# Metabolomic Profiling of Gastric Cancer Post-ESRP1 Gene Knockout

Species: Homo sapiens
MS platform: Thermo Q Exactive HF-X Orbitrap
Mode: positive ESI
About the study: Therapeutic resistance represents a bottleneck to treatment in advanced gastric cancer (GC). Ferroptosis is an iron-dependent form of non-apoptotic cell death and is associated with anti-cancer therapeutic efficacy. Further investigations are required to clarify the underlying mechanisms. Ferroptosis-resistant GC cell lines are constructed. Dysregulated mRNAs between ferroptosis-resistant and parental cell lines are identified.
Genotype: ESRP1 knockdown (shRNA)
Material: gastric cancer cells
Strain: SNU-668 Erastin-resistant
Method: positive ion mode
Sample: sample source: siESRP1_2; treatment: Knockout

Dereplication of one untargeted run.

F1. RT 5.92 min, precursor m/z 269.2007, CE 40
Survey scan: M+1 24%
93.0576 (5), 168.0808 (2), 184.0991 (100, C12H12N2+•), 185.1060 (36), 186.1093 (3), 212.1261 (4), 269.2010 (22, C18H25N2+ precursor)
6PPD, CC(C)CC(C)Nc1ccc(Nc2ccccc2)cc1; C18H24N2, [M+H]+. No standard was run.
Candidates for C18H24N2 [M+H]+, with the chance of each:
6PPD, CC(C)CC(C)Nc1ccc(Nc2ccccc2)cc1, p=97%
other, p=3%

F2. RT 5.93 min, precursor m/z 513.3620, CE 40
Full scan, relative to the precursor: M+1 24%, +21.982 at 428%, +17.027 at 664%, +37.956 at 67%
57.0343 (4, C3H5O+), 59.0497 (39, C3H7O+), 73.0289 (3), 85.0646 (4), 87.0442 (7, C4H7O2+), 89.0601 (100, C4H9O2+), 90.0623 (3), 101.0597 (2), 103.0752 (3), 117.0910 (5, C6H13O2+), 129.0922 (4), 147.1014 (43, C7H15O3+), 205.1443 (14, C10H21O4+), 475.3246 (2), 477.3090 (3)
The ion is C25H53O10+.

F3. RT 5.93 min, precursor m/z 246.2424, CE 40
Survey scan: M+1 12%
57.0704 (5, C4H9+ loss of C10H23NO2), 70.0656 (8), 71.0859 (1, C5H11+ loss of C9H21NO2), 85.1014 (1, C6H13+ loss of C8H19NO2), 88.0760 (11), 102.0915 (3), 106.0864 (6), 128.0188 (1), 200.9222 (1), 202.2154 (1), 223.9387 (1), 228.2317 (6, C14H30NO+ loss of H2O), 229.2344 (1), 246.2421 (100, C14H32NO2+ precursor)
The ion is C14H32NO2+.

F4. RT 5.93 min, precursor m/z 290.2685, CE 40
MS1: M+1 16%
57.0704 (5, C4H9+), 58.0657 (1), 70.0656 (10, C4H8N+), 71.0859 (1), 88.0759 (13, C4H10NO+), 102.0915 (8, C5H12NO+ loss of C11H24O2), 184.2068 (1), 225.9445 (1), 228.2317 (42, C14H30NO+ loss of C2H6O2), 229.2348 (4), 267.9912 (1), 272.2570 (3), 290.2681 (100, C16H36NO3+ precursor)
The ion is C16H36NO3+.

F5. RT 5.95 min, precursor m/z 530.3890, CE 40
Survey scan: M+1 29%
57.0340 (5, C3H5O+), 59.0497 (39, C3H7O+), 73.0290 (2), 87.0444 (9, C4H7O2+), 89.0600 (100, C4H9O2+), 90.0636 (3), 101.0597 (2), 103.0757 (4, C5H11O2+), 117.0910 (5, C6H13O2+), 129.0909 (3), 147.1013 (60, C7H15O3+), 148.1044 (4), 175.1333 (2), 205.1429 (35, C10H21O4+), 206.1479 (3), 263.1852 (9, C13H27O5+), 321.2275 (3), 513.3589 (3)
Likely formula C25H52O10 ([M+NH4]+, ion C25H56NO10+).
Candidates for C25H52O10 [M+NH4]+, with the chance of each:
CC(CO)OCC(C)OCC(C)OCC(C)OCC(C)OCC(C)OCC(C)OCCOCCO (in silico), p=8%
COCC(O)COC(C)COC(C)COC(C)COC(C)COC(C)COC(C)COC(C)CO, p=3%
other, p=89%

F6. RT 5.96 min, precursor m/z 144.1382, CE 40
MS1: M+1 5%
55.0549 (2, C4H7+ loss of C4H11NO), 57.0704 (19, C4H9+ loss of C4H9NO), 60.9954 (5), 65.9634 (2), 71.0492 (2, C4H7O+ loss of C4H11N), 74.0605 (12, C3H8NO+ loss of C5H10), 88.0760 (35, C4H10NO+ loss of C4H8), 89.0784 (2), 98.0601 (2), 98.0968 (2, C6H12N+ loss of C2H6O), 102.0216 (4), 102.0906 (11, C5H12NO+ loss of C3H6), 102.9752 (2), 112.0683 (2), 117.0704 (4), 119.0374 (4), 120.9877 (4), 121.9855 (3), 144.1380 (100, C8H18NO+ precursor)
Likely formula C8H17NO ([M+H]+, ion C8H18NO+).
Candidates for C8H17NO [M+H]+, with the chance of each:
Octanamide, CCCCCCCC(N)=O, p=45%
other, p=55%

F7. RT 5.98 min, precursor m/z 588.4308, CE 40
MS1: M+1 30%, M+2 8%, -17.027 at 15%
57.0341 (7, C3H5O+), 59.0497 (46, C3H7O+), 73.0292 (4), 85.0650 (3), 87.0442 (11, C4H7O2+), 89.0600 (100, C4H9O2+), 90.0637 (3), 101.0597 (3), 103.0756 (6, C5H11O2+), 117.0908 (6, C6H13O2+), 129.0905 (3), 147.0743 (2), 147.1013 (55, C7H15O3+), 175.1336 (3), 205.1431 (37, C10H21O4+), 206.1479 (3), 263.1844 (11)
Likely formula C28H58O11 ([M+NH4]+, ion C28H62NO11+). Likely class: Organooxygen compounds.
Candidates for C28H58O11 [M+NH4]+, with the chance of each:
CC(CO)OCC(C)OCC(C)OCC(C)OCC(C)OCC(C)OCC(C)OCC(C)OCCOCCO (in silico), p=19%
CC(O)COC(C)COC(C)COC(C)COC(C)COC(C)COC(C)COC(C)COCCOCCO (in silico), p=3%
other, p=78%

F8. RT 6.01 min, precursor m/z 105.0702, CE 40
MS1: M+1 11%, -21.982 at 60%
51.0237 (1), 53.0392 (4, C4H5+ loss of C4H4), 77.0390 (6, C6H5+ loss of C2H4), 79.0546 (30, C6H7+ loss of C2H2), 80.0579 (1), 88.0758 (1), 95.0494 (8), 103.0544 (18), 105.0700 (100, C8H9+ precursor)
The ion is C8H9+.

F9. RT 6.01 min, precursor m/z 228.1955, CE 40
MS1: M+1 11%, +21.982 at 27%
55.0548 (41, C4H7+ loss of C9H19NO2), 57.0704 (9, C4H9+ loss of C9H17NO2), 67.0548 (51, C5H7+ loss of C8H19NO2), 69.0703 (28, C5H9+ loss of C8H17NO2), 79.0547 (8, C6H7+ loss of C7H19NO2), 81.0702 (50, C6H9+ loss of C7H17NO2), 83.0858 (38, C6H11+ loss of C7H15NO2), 93.0702 (11, C7H9+ loss of C6H17NO2), 95.0858 (100, C7H11+ loss of C6H15NO2), 97.1014 (20, C7H13+ loss of C6H13NO2), 109.1013 (50, C8H13+ loss of C5H13NO2), 119.0856 (10, C9H11+ loss of C4H15NO2), 133.1015 (12, C10H13+ loss of C3H13NO2), 145.0101 (11), 175.1476 (53, C13H19+ loss of 2 H2O + NH3), 182.0354 (25), 183.0312 (18), 193.1579 (30), 200.0480 (8), 205.0520 (41), 206.0488 (21), 211.1696 (14, C13H23O2+ loss of NH3)
The ion is C13H26NO2+.

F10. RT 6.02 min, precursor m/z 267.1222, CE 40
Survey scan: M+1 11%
55.0548 (9, C4H7+), 57.0340 (26, C3H5O+), 61.0289 (22, C2H5O2+), 62.9822 (10), 69.0340 (63, C4H5O+ loss of C10H14O4), 73.0291 (5, C3H5O2+ loss of C11H14O3), 81.0339 (6, C5H5O+ loss of C9H14O4), 83.0494 (18, C5H7O+ loss of C9H12O4), 85.0288 (24, C4H5O2+ loss of C10H14O3), 91.0390 (15, C3H7O3+ loss of C11H12O2), 91.0542 (9, C7H7+ loss of C7H12O5), 93.0702 (47, C7H9+ loss of C7H10O5), 99.0440 (4, C5H7O2+ loss of C9H12O3), 105.0697 (9, C8H9+ loss of C6H10O5), 111.0444 (12, C6H7O2+ loss of C8H12O3), 121.0647 (100, C8H9O+ loss of C6H10O4), 122.0688 (5), 129.0545 (17, C6H9O3+ loss of C8H10O2), 147.0651 (14, C6H11O4+ loss of C8H8O), 183.0920 (5), 211.1214 (6), 267.1205 (4, C14H19O5+ precursor)
The ion is C14H19O5+.
Candidates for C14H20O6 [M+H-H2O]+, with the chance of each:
Cc1ccc(C2OC(CO)C(O)C(C(O)CO)O2)cc1, p=6%
Cc1ccc(C2OCC(O)C(C(O)C(O)CO)O2)cc1, p=6%
other, p=88%

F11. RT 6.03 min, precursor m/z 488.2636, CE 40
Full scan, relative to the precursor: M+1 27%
60.0449 (100, C2H6NO+), 60.0813 (2), 102.0916 (26, C5H12NO+), 102.1278 (19, C6H16N+), 105.0702 (8, C8H9+)
The ion is best explained as C27H38NO7+.

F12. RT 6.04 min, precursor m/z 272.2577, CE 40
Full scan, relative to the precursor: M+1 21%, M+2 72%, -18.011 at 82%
57.0703 (11, C4H9+), 58.0657 (7, C3H8N+), 70.0655 (4), 71.0855 (4), 86.0603 (20, C4H8NO+ loss of C12H26O), 100.0759 (24, C5H10NO+ loss of C11H24O), 118.0862 (5, C5H12NO2+ loss of C11H22), 213.0151 (2), 213.0588 (3), 254.2474 (100, C16H32NO+ loss of H2O), 254.2983 (3), 255.2494 (13), 272.2574 (86, C16H34NO2+ precursor)
Likely formula C16H33NO2 ([M+H]+, ion C16H34NO2+).
Candidates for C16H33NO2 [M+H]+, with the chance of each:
CCCCCCCCCCCCN1CCOC(O)C1 (in silico), p=11%
other, p=89%

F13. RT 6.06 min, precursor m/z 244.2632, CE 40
57.0704 (14, C4H9+ loss of C11H25NO), 58.0658 (5, C3H8N+ loss of C12H26O), 62.0605 (12, C2H8NO+ loss of C13H26), 67.0545 (2, C5H7+ loss of C10H27NO), 71.0858 (9, C5H11+ loss of C10H23NO), 76.0758 (2, C3H10NO+ loss of C12H24), 81.0703 (2, C6H9+ loss of C9H25NO), 85.1011 (4, C6H13+ loss of C9H21NO), 91.0549 (1), 93.0698 (2), 95.0858 (2, C7H11+ loss of C8H23NO), 121.1014 (2), 128.0187 (1), 133.1003 (2), 147.1167 (2), 161.1319 (1), 198.9252 (3), 203.0565 (2), 212.8383 (2), 221.0645 (3), 221.9414 (4), 244.2628 (100, C15H34NO+ precursor)
The ion is C15H34NO+.

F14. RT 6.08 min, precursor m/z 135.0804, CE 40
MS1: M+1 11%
65.0391 (2), 79.0547 (6, C6H7+ loss of C3H4O), 91.0545 (29, C7H7+ loss of C2H4O), 92.0576 (3), 105.0701 (17, C8H9+ loss of CH2O), 107.0856 (100, C8H11+ loss of CO), 108.0890 (11), 109.0649 (10, C7H9O+ loss of C2H2), 119.0604 (3), 135.0800 (11, C9H11O+ precursor)
The ion is C9H11O+. Possibly formed in the source.

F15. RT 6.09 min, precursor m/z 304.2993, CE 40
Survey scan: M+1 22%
58.0657 (25, C3H8N+), 91.0545 (72, C7H7+), 92.0578 (3), 212.2367 (24, C14H30N+ loss of C7H8), 213.2399 (2), 304.2991 (100, C21H38N+ precursor)
Benzododecinium, CCCCCCCCCCCC[N+](C)(C)Cc1ccccc1 or a close isomer (C21H38N, [M]+). Likely class: Benzene and substituted derivatives.
Candidates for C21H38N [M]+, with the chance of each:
Benzododecinium, CCCCCCCCCCCC[N+](C)(C)Cc1ccccc1, p=48%
other, p=52%

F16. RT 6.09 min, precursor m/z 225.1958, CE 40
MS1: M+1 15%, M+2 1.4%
55.0547 (7, C4H7+ loss of C9H18N2O), 61.0401 (14), 83.0859 (12, C6H11+ (piece *C1CCCCC1)), 84.0891 (1), 91.0542 (1), 100.1122 (29, C6H14N+ (piece *NC1CCCCC1)), 101.1156 (1), 143.1176 (10, C7H15N2O+ (piece *NC(=O)NC1CCCCC1)), 144.1213 (1), 225.1955 (100, C13H25N2O+ precursor)
Putatively Dicyclohexylurea (C13H24N2O, [M+H]+): O=C(NC1CCCCC1)NC1CCCCC1

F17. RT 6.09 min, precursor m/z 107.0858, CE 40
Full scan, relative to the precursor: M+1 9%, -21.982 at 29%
65.0391 (10, C5H5+ loss of C3H6), 79.0547 (13, C6H7+ loss of C2H4), 91.0545 (100, C7H7+ loss of CH4), 92.0580 (8), 105.0700 (36), 107.0857 (67, C8H11+ precursor)
The ion is C8H11+.
Candidates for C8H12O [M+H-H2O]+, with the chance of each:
2,5-dimethylcyclohexa-2,4-dien-1-ol, CC1=CC=C(C)C(O)C1, p=7%
1,5-dimethylcyclohexa-2,4-dien-1-ol, CC1=CC=CC(C)(O)C1, p=6%
1,4-dimethylcyclohexa-2,4-dien-1-ol, CC1=CCC(C)(O)C=C1, p=5%
other, p=82%

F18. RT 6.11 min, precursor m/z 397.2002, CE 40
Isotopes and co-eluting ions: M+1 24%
59.0498 (9, C3H7O+), 69.0338 (3), 85.0291 (3), 87.0443 (3), 89.0601 (30), 91.0548 (5, C7H7+), 119.0856 (100, C9H11+), 120.0888 (6), 133.0642 (3), 147.1012 (12, C7H15O3+), 205.1434 (4)
The ion is C24H29O5+.

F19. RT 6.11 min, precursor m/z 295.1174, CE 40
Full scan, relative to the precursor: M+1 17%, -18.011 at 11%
69.0337 (3), 79.0545 (2), 81.0336 (2, C5H5O+), 85.0289 (3, C4H5O2+), 97.0287 (14, C5H5O2+ loss of C10H14O4), 99.0437 (2), 105.0701 (9, C8H9+ loss of C7H10O6), 107.0857 (4), 123.0814 (4), 127.0392 (4, C6H7O3+ loss of C9H12O3), 133.0646 (100, C9H9O+ loss of C6H10O5), 134.0681 (7), 151.0756 (5, C9H11O2+ loss of C6H8O4), 163.0720 (3), 277.1065 (2, C15H17O5+ loss of H2O), 295.1152 (5, C15H19O6+ precursor)
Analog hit: Glucopyranose, 1-O-[(2E)-3-(2-hydroxyphenyl)-1-oxo-2-propen-1-yl]- | O=C(C=Cc1ccccc1O)OC1OC(CO)C(O)C(O)C1O | [M+H-H2O]+ | delta -13.9793 | +H2 -O. Ion formula C15H19O6+. The formula is firmer than the structure.

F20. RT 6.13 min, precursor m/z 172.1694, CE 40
55.0548 (1, C4H7+ loss of C6H15NO), 57.0704 (9, C4H9+ loss of C6H13NO), 67.0548 (2, C5H7+ loss of C5H15NO), 69.0703 (2, C5H9+ loss of C5H13NO), 70.9800 (3), 71.0495 (1, C4H7O+ loss of C6H15N), 71.0862 (3, C5H11+ loss of C5H11NO), 74.0605 (6, C3H8NO+ loss of C7H14), 88.0760 (20, C4H10NO+ loss of C6H12), 88.9904 (4), 90.9035 (6), 95.0852 (1, C7H11+ loss of C3H11NO), 102.0915 (10, C5H12NO+ loss of C5H10), 107.0008 (3), 107.0856 (1), 109.1012 (1, C8H13+ loss of C2H9NO), 116.1068 (3, C6H14NO+ loss of C4H8), 130.0169 (2), 131.9298 (8), 145.0994 (2), 149.9402 (6), 172.1693 (100, C10H22NO+ precursor)
Likely formula C10H21NO ([M+H]+, ion C10H22NO+).
Candidates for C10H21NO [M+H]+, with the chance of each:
Decanamide, CCCCCCCCCC(N)=O, p=49%
other, p=51%

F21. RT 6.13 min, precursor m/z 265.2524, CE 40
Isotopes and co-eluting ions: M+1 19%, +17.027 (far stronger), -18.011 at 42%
55.0548 (30, C4H7+), 57.0704 (11, C4H9+), 67.0547 (17, C5H7+ loss of C13H26O), 69.0704 (36, C5H9+ loss of C13H24O), 71.0856 (6, C5H11+ loss of C13H22O), 79.0547 (7, C6H7+ loss of C12H26O), 81.0702 (26, C6H9+ loss of C12H24O), 83.0858 (28, C6H11+ loss of C12H22O), 93.0703 (11, C7H9+ loss of C11H24O), 95.0858 (26, C7H11+ loss of C11H22O), 97.0651 (7, C6H9O+ loss of C12H24), 97.1014 (22, C7H13+ loss of C11H20O), 107.0859 (9, C8H11+ loss of C10H22O), 109.1013 (14, C8H13+ loss of C10H20O), 111.0802 (5, C7H11O+ loss of C11H22), 111.1174 (7, C8H15+ loss of C10H18O), 121.1007 (11, C9H13+ loss of C9H20O), 123.1166 (5, C9H15+ loss of C9H18O), 135.1165 (12, C10H15+ loss of C8H18O), 149.1323 (8, C11H17+ loss of C7H16O), 247.2417 (23, C18H31+ loss of H2O), 265.2520 (100, C18H33O+ precursor)
The ion is C18H33O+. Likely class: Fatty Acyls.

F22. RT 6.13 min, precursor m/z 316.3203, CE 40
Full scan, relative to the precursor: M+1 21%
57.0704 (11, C4H9+), 70.0656 (9), 71.0860 (5, C5H11+), 85.1015 (3, C6H13+), 88.0760 (15), 102.0910 (1), 106.0864 (21), 107.0886 (1), 298.3105 (1, C19H40NO+ loss of H2O), 316.3203 (100, C19H42NO2+ precursor)
The ion is C19H42NO2+.

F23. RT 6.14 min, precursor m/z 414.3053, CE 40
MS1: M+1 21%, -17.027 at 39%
91.0544 (6, C7H7+), 119.0855 (100, C9H11+)
The ion is C19H44NO8+. This ion alone may not settle the call.

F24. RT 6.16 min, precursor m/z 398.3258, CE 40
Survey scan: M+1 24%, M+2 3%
57.0340 (3), 60.0813 (11, C3H10N+), 69.0704 (2), 85.0287 (100, C4H5O2+), 86.0321 (3), 144.1016 (3), 339.2528 (4, C20H35O4+ loss of C3H9N), 398.3273 (63, C23H44NO4+ precursor)
Fragments are those of a acylcarnitine. Mass fits CAR 16:1, C23H43NO4, as [M+H]+.

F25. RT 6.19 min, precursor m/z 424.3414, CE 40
55.0549 (6, C4H7+), 57.0339 (3), 60.0813 (13, C3H10N+), 67.0545 (3), 69.0705 (7, C5H9+), 81.0702 (5, C6H9+), 83.0855 (3), 85.0288 (100, C4H5O2+), 86.0317 (4), 95.0853 (4, C7H11+), 97.1011 (2), 144.1017 (3), 362.2285 (3), 424.3416 (75, C25H46NO4+ precursor)
The ion is C25H46NO4+. Likely class: Fatty Acyls.
